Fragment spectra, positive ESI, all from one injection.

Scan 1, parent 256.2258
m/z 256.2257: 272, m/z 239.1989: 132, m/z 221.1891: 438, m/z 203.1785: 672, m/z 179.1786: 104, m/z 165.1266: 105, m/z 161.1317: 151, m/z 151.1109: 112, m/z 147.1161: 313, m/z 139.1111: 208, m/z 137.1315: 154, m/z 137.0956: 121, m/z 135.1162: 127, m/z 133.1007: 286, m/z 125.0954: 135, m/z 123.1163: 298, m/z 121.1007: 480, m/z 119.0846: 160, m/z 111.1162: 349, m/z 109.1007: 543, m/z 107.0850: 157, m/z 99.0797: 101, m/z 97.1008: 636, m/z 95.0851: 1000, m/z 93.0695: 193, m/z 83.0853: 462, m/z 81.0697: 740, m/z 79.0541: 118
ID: The ion is C15H30NO2+. Estimated probability 0.99. Elutes at 568 s.
Peak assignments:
79.0541 C6H7+
81.0697 C6H9+
83.0853 C6H11+
93.0695 C7H9+
95.0851 C7H11+
97.1008 C7H13+
99.0797 C6H11O+
107.0850 C8H11+
109.1007 C8H13+
111.1162 C8H15+
119.0846 C9H11+
121.1007 C9H13+
123.1163 C9H15+
125.0954 C8H13O+
133.1007 C10H13+
135.1162 C10H15+
137.0956 C9H13O+
137.1315 C10H17+
139.1111 C9H15O+
161.1317 C12H17+
179.1786 C13H23+
203.1785 C15H23+
221.1891 C15H25O+
239.1989 C15H27O2+
256.2257 precursor

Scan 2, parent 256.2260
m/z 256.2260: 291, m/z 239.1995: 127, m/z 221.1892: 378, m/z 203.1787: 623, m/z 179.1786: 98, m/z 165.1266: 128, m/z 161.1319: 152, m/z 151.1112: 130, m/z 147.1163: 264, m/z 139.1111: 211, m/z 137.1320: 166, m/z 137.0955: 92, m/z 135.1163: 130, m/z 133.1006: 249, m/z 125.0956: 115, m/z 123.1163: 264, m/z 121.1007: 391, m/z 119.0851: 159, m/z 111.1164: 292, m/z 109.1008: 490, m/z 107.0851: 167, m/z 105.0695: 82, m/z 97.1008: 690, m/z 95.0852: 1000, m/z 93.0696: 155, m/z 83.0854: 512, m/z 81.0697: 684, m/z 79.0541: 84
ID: The ion is C15H30NO2+. Estimated probability 0.99. Elutes at 574 s.
Peak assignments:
79.0541 C6H7+
81.0697 C6H9+
83.0854 C6H11+
93.0696 C7H9+
95.0852 C7H11+
97.1008 C7H13+
105.0695 C8H9+
107.0851 C8H11+
109.1008 C8H13+
111.1164 C8H15+
119.0851 C9H11+
121.1007 C9H13+
123.1163 C9H15+
125.0956 C8H13O+
133.1006 C10H13+
135.1163 C10H15+
137.0955 C9H13O+
137.1320 C10H17+
139.1111 C9H15O+
161.1319 C12H17+
179.1786 C13H23+
203.1787 C15H23+
221.1892 C15H25O+
239.1995 C15H27O2+
256.2260 precursor

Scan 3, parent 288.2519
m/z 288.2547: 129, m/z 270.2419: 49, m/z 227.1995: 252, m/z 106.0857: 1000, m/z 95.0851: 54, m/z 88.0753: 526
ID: Putatively Lauryl diethanolamide (C16H33NO3, [M+H]+): C(CCC)CCCCCCCC(=O)N(CCO)CCO Branching and double-bond position are not determined by this spectrum. Class: Lipids and lipid-like molecules / Fatty Acyls. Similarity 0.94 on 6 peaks. Elutes at 581 s.
Peak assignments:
88.0753 C4H10NO+
95.0851 C7H11+
106.0857 C4H12NO2+
227.1995 C14H27O2+
270.2419 C16H32NO2+
288.2547 precursor

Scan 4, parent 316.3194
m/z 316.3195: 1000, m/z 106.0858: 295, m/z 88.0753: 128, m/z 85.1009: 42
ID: The ion is C19H42NO2+. Estimated probability 1.00. Elutes at 585 s.
Peak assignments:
85.1009 C6H13+
316.3195 precursor

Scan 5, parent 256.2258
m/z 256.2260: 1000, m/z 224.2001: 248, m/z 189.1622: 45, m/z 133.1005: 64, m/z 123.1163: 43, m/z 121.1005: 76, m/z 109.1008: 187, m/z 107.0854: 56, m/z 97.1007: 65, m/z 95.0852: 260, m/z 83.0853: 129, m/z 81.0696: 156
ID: The ion is C15H30NO2+. Estimated probability 1.00. Elutes at 588 s.
Possible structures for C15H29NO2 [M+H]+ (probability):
19% COC(=O)CCCCCCCC=CCCCCN (in silico)
81% not listed
Peak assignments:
81.0696 C6H9+
83.0853 C6H11+
95.0852 C7H11+
97.1007 C7H13+
107.0854 C8H11+
109.1008 C8H13+
121.1005 C9H13+
123.1163 C9H15+
133.1005 C10H13+
189.1622 C14H21+
224.2001 C14H26NO+
256.2260 precursor

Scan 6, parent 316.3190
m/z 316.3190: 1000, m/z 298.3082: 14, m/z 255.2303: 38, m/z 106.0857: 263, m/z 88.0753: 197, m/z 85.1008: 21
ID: The ion is C19H42NO2+. Estimated probability 1.00. Elutes at 597 s.
Peak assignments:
85.1008 C6H13+
298.3082 C19H40NO+
316.3190 precursor

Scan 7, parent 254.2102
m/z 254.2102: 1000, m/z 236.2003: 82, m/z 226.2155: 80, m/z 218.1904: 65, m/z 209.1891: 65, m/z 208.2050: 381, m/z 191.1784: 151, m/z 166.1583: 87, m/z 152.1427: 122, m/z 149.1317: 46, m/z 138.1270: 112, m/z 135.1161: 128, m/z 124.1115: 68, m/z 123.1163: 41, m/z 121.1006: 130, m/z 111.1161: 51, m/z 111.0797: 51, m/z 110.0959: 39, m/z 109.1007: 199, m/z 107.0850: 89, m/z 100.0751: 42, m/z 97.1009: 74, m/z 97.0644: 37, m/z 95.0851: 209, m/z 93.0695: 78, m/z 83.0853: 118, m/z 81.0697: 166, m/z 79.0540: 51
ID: The ion is C15H28NO2+. Estimated probability 0.99. Elutes at 597 s.
Peak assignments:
79.0540 C6H7+
81.0697 C6H9+
83.0853 C6H11+
93.0695 C7H9+
95.0851 C7H11+
97.0644 C6H9O+
97.1009 C7H13+
100.0751 C5H10NO+
107.0850 C8H11+
109.1007 C8H13+
110.0959 C7H12N+
111.0797 C7H11O+
111.1161 C8H15+
121.1006 C9H13+
123.1163 C9H15+
124.1115 C8H14N+
135.1161 C10H15+
138.1270 C9H16N+
149.1317 C11H17+
152.1427 C10H18N+
166.1583 C11H20N+
191.1784 C14H23+
208.2050 C14H26N+
209.1891 C14H25O+
218.1904 C15H24N+
226.2155 C14H28NO+
236.2003 C15H26NO+
254.2102 precursor

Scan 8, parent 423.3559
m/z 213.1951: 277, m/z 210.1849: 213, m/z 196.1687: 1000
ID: The ion is C25H47N2O3+. Estimated probability 0.95. Elutes at 604 s.
Peak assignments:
196.1687 C12H22NO+
210.1849 C13H24NO+
213.1951 C12H25N2O+

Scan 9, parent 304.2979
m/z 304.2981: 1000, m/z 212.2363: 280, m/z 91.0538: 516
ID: [M]+ of C21H38N: Benzododecinium, CCCCCCCCCCCC[N+](C)(C)Cc1ccccc1, or an isomer much like it. Class: Benzene and substituted derivatives. Estimated probability 0.97. Elutes at 610 s.
Possible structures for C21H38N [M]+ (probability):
97% Benzododecinium, CCCCCCCCCCCC[N+](C)(C)Cc1ccccc1
3% not listed
Peak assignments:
91.0538 C7H7+
212.2363 C14H30N+
304.2981 precursor

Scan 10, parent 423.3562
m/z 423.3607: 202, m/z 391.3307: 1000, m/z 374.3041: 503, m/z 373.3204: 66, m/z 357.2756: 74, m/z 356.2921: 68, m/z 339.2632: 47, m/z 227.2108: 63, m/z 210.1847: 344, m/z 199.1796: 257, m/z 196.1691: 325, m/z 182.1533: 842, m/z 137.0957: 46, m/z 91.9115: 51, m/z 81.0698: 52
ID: The ion is C25H47N2O3+. Estimated probability 0.94. Elutes at 613 s.
Peak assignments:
81.0698 C6H9+
137.0957 C9H13O+
182.1533 C11H20NO+
196.1691 C12H22NO+
199.1796 C11H23N2O+
210.1847 C13H24NO+
227.2108 C13H27N2O+
339.2632 C19H35N2O3+
356.2921 C24H38NO+
373.3204 C24H41N2O+
374.3041 C24H40NO2+
391.3307 C24H43N2O2+
423.3607 precursor

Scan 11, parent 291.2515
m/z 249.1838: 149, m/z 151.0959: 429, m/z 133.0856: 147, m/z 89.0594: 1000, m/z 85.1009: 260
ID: Likely formula C16H34O4 ([M+H]+, ion C16H35O4+). Class: Organooxygen compounds. Estimated probability 0.99. Elutes at 620 s.
Possible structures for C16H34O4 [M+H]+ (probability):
30% 2-[2-(2-decoxyethoxy)ethoxy]ethanol, CCCCCCCCCCOCCOCCOCCO
16% 2-[2-[2-(8-methylnonoxy)ethoxy]ethoxy]ethanol, CC(C)CCCCCCCOCCOCCOCCO
6% 2-[2-[2-(7-methylnonoxy)ethoxy]ethoxy]ethanol, CCC(C)CCCCCCOCCOCCOCCO
6% 2-[2-[2-(3-methylnonoxy)ethoxy]ethoxy]ethanol, CCCCCCC(C)CCOCCOCCOCCO
42% not listed
Peak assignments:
85.1009 C6H13+
151.0959 C6H15O4+

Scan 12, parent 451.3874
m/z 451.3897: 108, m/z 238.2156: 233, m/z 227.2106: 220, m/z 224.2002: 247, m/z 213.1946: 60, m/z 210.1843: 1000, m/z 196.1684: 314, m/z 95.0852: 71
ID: The ion is C27H51N2O3+. Estimated probability 0.95. Elutes at 625 s.
Peak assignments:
95.0852 C7H11+
196.1684 C12H22NO+
210.1843 C13H24NO+
213.1946 C12H25N2O+
224.2002 C14H26NO+
227.2106 C13H27N2O+
238.2156 C15H28NO+
451.3897 precursor

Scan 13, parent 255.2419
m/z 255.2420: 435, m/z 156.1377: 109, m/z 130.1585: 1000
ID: Likely formula C15H30N2O ([M+H]+, ion C15H31N2O+). Class: Organic carbonic acids and derivatives. Estimated probability 0.99. Elutes at 626 s.
Possible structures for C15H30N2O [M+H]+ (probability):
25% 1,1-dibutyl-3-cyclohexylurea, CCCCN(CCCC)C(=O)NC1CCCCC1
17% 3-cyclohexyl-1,1-bis(2-methylpropyl)urea, CC(C)CN(CC(C)C)C(=O)NC1CCCCC1
58% not listed
Peak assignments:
130.1585 C8H20N+
156.1377 C9H18NO+
255.2420 precursor

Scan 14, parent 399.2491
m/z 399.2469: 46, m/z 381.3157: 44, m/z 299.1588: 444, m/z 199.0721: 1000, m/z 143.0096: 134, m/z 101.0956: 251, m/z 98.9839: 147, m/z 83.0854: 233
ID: Neutral formula C18H39O7P ([M+H]+); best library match Tri(butoxyethyl)phosphate, SMILES C(COP(=O)(OCCOCCCC)OCCOCCCC)OCCCC. Class: Organic acids and derivatives > Organic phosphoric acids and derivatives. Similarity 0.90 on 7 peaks. Elutes at 629 s.
Peak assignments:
83.0854 C6H11+
98.9839 H4O4P+
101.0956 C6H13O+ from *CCOCCCC
143.0096 C2H8O5P+
199.0721 C6H16O5P+
399.2469 precursor

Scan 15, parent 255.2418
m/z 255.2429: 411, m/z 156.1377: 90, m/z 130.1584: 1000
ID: Likely formula C15H30N2O ([M+H]+, ion C15H31N2O+). Class: Organic carbonic acids and derivatives. Estimated probability 0.99. Elutes at 632 s.
Possible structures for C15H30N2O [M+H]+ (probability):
25% 1,1-dibutyl-3-cyclohexylurea, CCCCN(CCCC)C(=O)NC1CCCCC1
17% 3-cyclohexyl-1,1-bis(2-methylpropyl)urea, CC(C)CN(CC(C)C)C(=O)NC1CCCCC1
58% not listed
Peak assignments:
130.1584 C8H20N+
156.1377 C9H18NO+
255.2429 precursor

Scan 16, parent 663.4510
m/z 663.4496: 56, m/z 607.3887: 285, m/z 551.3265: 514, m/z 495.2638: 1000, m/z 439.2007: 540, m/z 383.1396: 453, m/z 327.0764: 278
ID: Neutral formula C42H63O4P ([M+H]+); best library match Tris(2,4-di-tert-butylphenyl)phosphate, SMILES CC(C)(C)c1ccc(OP(=O)(Oc2ccc(C(C)(C)C)cc2C(C)(C)C)Oc2ccc(C(C)(C)C)cc2C(C)(C)C)c(C(C)(C)C)c1. (Organic acids and derivatives > Organic phosphoric acids and derivatives). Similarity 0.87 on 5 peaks. Elutes at 634 s.
Peak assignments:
383.1396 C22H24O4P+
439.2007 C26H32O4P+
495.2638 C30H40O4P+
551.3265 C34H48O4P+
607.3887 C38H56O4P+
663.4496 precursor

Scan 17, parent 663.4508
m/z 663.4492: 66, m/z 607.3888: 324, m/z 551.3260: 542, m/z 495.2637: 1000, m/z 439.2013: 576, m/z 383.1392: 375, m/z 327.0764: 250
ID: Putatively Tris(2,4-di-tert-butylphenyl)phosphate (C42H63O4P, [M+H]+): c1cc(C(C)(C)C)cc(C(C)(C)C)c1OP(=O)(Oc1ccc(C(C)(C)C)cc1C(C)(C)C)Oc1ccc(C(C)(C)C)cc1C(C)(C)C. Belongs to Organic phosphoric acids and derivatives. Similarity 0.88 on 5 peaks. Elutes at 640 s.
Peak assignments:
383.1392 C22H24O4P+
439.2013 C26H32O4P+
495.2637 C30H40O4P+
551.3260 C34H48O4P+
607.3888 C38H56O4P+
663.4492 precursor

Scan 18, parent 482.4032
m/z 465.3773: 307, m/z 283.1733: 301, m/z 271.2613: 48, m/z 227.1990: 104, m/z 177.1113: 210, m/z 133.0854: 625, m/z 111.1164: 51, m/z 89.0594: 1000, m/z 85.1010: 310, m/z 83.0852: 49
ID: Likely formula C25H52O7 ([M+NH4]+, ion C25H56NO7+). Class: Organooxygen compounds. Estimated probability 0.98. Elutes at 650 s.
Possible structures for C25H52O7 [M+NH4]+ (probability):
30% CCCCCCCCCCCCCOCCOCCOCCOCCOCCOCCO
9% CC(C)CCCCCCCCCCOCCOCCOCCOCCOCCOCCO
61% not listed
Peak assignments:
83.0852 C6H11+
85.1010 C6H13+
111.1164 C8H15+
227.1990 C14H27O2+
283.1733 C12H27O7+
465.3773 C25H53O7+

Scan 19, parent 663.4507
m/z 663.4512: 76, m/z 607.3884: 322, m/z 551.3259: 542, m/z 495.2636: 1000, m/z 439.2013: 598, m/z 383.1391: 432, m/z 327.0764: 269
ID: Neutral formula C42H63O4P ([M+H]+); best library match Tris(2,4-di-tert-butylphenyl)phosphate, SMILES CC(C)(C)c1ccc(OP(=O)(Oc2ccc(C(C)(C)C)cc2C(C)(C)C)Oc2ccc(C(C)(C)C)cc2C(C)(C)C)c(C(C)(C)C)c1. Belongs to Organic acids and derivatives / Organic phosphoric acids and derivatives. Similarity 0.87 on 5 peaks. Elutes at 653 s.
Peak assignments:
383.1391 C22H24O4P+
439.2013 C26H32O4P+
495.2636 C30H40O4P+
551.3259 C34H48O4P+
607.3884 C38H56O4P+
663.4512 precursor

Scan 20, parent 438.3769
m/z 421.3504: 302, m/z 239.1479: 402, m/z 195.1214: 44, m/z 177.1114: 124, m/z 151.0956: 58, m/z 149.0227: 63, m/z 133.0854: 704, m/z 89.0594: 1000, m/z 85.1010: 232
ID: Likely formula C23H48O6 ([M+NH4]+, ion C23H52NO6+). Class: Organooxygen compounds. Estimated probability 0.99. Elutes at 656 s.
Possible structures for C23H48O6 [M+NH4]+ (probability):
30% 2-[2-[2-[2-(2-tridecoxyethoxy)ethoxy]ethoxy]ethoxy]ethanol, CCCCCCCCCCCCCOCCOCCOCCOCCOCCO
70% not listed
Peak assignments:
85.1010 C6H13+
151.0956 C6H15O4+
195.1214 C8H19O5+
239.1479 C10H23O6+
421.3504 C23H49O6+

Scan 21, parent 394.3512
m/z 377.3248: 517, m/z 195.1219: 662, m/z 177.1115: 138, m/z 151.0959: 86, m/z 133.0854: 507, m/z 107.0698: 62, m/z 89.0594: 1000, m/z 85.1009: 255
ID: Likely formula C21H44O5 ([M+NH4]+, ion C21H48NO5+). Class: Organooxygen compounds. Estimated probability 0.94. Elutes at 658 s.
Possible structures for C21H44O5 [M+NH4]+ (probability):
13% 2-[2-[2-(2-tridecoxyethoxy)ethoxy]ethoxy]ethanol, CCCCCCCCCCCCCOCCOCCOCCOCCO
6% 2-[2-[2-(2-tridecan-7-yloxyethoxy)ethoxy]ethoxy]ethanol, CCCCCCC(CCCCCC)OCCOCCOCCOCCO
4% CCCCCCCCCCCC(C)OCCOCCOCCOCCO (in silico)
77% not listed
Peak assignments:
85.1009 C6H13+
107.0698 C4H11O3+
151.0959 C6H15O4+
195.1219 C8H19O5+
377.3248 C21H45O5+

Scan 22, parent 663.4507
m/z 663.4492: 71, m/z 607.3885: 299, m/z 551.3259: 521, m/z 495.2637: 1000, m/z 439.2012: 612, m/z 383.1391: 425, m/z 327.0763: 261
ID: Tris(2,4-di-tert-butylphenyl)phosphate, C42H63O4P, [M+H]+, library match (level 2). SMILES CC(C)(C)c1ccc(OP(=O)(Oc2ccc(C(C)(C)C)cc2C(C)(C)C)Oc2ccc(C(C)(C)C)cc2C(C)(C)C)c(C(C)(C)C)c1. Belongs to Organic phosphoric acids and derivatives. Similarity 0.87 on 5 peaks. Elutes at 659 s.
Peak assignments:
383.1391 C22H24O4P+
439.2012 C26H32O4P+
495.2637 C30H40O4P+
551.3259 C34H48O4P+
607.3885 C38H56O4P+
663.4492 precursor

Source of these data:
Source given for the study: environmental samples
Instrument: Q Exactive
Preparation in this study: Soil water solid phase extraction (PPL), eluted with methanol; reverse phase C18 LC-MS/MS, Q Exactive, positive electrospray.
This injection: setting: Amazon rain-forest soil; material: soil dissolved organic matter; method: C18 reverse phase, positive mode, Q Exactive; extract: solid phase extraction (PPL), methanol
Project: Soil DOM
